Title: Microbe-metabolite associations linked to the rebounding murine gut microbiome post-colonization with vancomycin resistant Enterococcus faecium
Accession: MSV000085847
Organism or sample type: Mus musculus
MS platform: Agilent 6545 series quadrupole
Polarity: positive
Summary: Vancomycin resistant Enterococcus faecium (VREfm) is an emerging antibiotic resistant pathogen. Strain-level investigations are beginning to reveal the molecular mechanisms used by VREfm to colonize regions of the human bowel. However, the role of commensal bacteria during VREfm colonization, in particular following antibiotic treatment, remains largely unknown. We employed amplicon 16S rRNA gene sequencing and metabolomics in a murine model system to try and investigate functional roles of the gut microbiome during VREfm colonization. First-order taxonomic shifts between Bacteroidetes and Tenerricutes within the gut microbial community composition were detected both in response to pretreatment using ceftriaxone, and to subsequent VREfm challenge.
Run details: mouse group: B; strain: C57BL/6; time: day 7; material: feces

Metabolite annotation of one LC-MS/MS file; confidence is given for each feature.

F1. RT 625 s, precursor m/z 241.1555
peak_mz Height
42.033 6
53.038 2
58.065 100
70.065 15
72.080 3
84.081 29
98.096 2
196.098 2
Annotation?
The ion is C12H21N2O3+. Likely class: Carboxylic acids and derivatives. Confidence 1.00.
Structure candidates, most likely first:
  N,N-dimethyl-prolyl-proline, C[N+]1(C)CCCC1C(=O)N1CCCC1C(=O)O as [M]+ (30%)
  CN(C)CCC=CC(=O)N1CCCC1C(=O)O as [M+H]+ (in silico) (3%)
  not listed (67%)
Peak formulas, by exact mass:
  84.081 C5H10N+
  70.065 C4H8N+
  58.065 C3H8N+
  42.033 C2H4N+

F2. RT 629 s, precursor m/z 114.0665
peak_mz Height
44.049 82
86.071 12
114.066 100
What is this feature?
Ion C4H8N3O+, likely [M+H]+ of C4H7N3O; structure open. Confidence 0.98.
Structure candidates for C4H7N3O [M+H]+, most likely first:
  Creatinine, CN1CC(=O)NC1=N (38%)
  not listed (62%)
Peak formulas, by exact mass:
  114.066 precursor
  86.071 C3H8N3+
  44.049 C2H6N+

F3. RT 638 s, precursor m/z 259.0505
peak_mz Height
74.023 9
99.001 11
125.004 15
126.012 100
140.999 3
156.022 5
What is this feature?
Ion C8H11N4O4S+, likely [M+H]+ of C8H10N4O4S; structure open. Confidence 0.83.
Structure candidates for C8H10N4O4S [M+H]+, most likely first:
  CON=C(C(=O)NCC(=O)O)c1csc(N)n1 (in silico) (19%)
  not listed (81%)
Peak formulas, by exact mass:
  156.022 C5H6N3OS+
  126.012 C4H4N3S+
  125.004 C4H3N3S+•
  99.001 C3H3N2S+
  74.023 C2H4NO2+

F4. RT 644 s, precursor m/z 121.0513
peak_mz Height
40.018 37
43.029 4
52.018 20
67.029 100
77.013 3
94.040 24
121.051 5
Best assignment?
C5H4N4, seen as [M+H]+. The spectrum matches Purine, c1ncc2nc[nH]c2n1 (MSI level 2). (Organoheterocyclic compounds > Imidazopyrimidines).
Peak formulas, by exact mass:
  121.051 precursor
  94.040 C4H4N3+
  67.029 C3H3N2+
  52.018 C3H2N+
  40.018 C2H2N+

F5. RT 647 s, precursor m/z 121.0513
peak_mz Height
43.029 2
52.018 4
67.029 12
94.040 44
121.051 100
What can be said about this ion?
C5H4N4, seen as [M+H]+. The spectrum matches Purine, [nH]1cnc2cncnc12 (MSI level 2). (Organoheterocyclic compounds / Imidazopyrimidines).
Peak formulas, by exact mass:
  121.051 precursor
  94.040 C4H4N3+
  67.029 C3H3N2+
  52.018 C3H2N+

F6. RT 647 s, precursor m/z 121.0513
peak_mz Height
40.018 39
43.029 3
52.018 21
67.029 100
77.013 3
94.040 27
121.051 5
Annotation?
Purine, C5H4N4, [M+H]+, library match (level 2). SMILES c1ncc2nc[nH]c2n1. Compound class: Organoheterocyclic compounds > Imidazopyrimidines.
Peak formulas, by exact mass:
  121.051 precursor
  94.040 C4H4N3+
  67.029 C3H3N2+
  52.018 C3H2N+
  40.018 C2H2N+

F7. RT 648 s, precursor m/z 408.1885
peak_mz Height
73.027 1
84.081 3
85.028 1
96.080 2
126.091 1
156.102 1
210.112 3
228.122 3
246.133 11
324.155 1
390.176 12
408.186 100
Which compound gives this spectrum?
Ion formula probably C17H30NO10+. Confidence 0.73.
Peak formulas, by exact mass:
  408.186 precursor
  390.176 C17H28NO9+
  246.133 C11H20NO5+
  228.122 C11H18NO4+
  210.112 C11H16NO3+
  156.102 C8H14NO2+
  126.091 C7H12NO+
  96.080 C6H10N+
  85.028 C4H5O2+
  84.081 C5H10N+
  73.027 C3H5O2+

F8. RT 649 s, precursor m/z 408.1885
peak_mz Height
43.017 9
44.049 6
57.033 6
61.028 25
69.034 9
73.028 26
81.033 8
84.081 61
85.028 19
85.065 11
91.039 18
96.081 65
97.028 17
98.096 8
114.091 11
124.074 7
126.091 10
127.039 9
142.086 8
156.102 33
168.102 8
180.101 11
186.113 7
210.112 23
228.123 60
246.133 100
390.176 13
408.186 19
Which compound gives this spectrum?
The ion is C17H30NO10+. Likely class: Organooxygen compounds. Confidence 0.95.
Peak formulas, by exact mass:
  408.186 precursor
  390.176 C17H28NO9+
  246.133 C11H20NO5+
  228.123 C11H18NO4+
  210.112 C11H16NO3+
  180.101 C10H14NO2+
  168.102 C9H14NO2+
  156.102 C8H14NO2+
  142.086 C7H12NO2+
  127.039 C6H7O3+
  126.091 C7H12NO+
  114.091 C6H12NO+
  98.096 C6H12N+
  97.028 C5H5O2+
  96.081 C6H10N+
  91.039 C3H7O3+
  85.065 C5H9O+
  85.028 C4H5O2+
  84.081 C5H10N+
  81.033 C5H5O+
  73.028 C3H5O2+
  69.034 C4H5O+
  61.028 C2H5O2+
  57.033 C3H5O+
  44.049 C2H6N+
  43.017 C2H3O+
